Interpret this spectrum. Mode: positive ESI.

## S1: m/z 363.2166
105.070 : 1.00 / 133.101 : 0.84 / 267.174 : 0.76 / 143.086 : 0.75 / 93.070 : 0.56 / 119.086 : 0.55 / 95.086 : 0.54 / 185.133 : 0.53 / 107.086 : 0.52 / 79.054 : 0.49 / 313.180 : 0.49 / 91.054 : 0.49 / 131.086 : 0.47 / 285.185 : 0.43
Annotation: C21H31O5+; most likely C21H30O5 as [M+H]+. No structure assigned. Eluted at 10.0 min.
Assigned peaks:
  79.054 C6H7+
  91.054 C7H7+
  93.070 C7H9+
  95.086 C7H11+
  105.070 C8H9+
  107.086 C8H11+
  119.086 C9H11+
  131.086 C10H11+
  133.101 C10H13+
  143.086 C11H11+
  185.133 C14H17+
  267.174 C19H23O+ loss of C2H8O4
  285.185 C19H25O2+ loss of C2H6O3
  313.180 C20H25O3+ loss of CH6O2

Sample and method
Source given for the study: environmental samples
Instrument: Q Exactive
Study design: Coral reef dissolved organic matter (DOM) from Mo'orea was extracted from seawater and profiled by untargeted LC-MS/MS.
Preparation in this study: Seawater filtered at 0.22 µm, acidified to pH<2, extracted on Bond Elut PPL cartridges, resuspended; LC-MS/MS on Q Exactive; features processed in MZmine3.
Setting: coral reef, Mo'orea
Material: seawater DOM (PPL extract)
Method: Q Exactive LC-MS/MS, PPL extract
Dataset: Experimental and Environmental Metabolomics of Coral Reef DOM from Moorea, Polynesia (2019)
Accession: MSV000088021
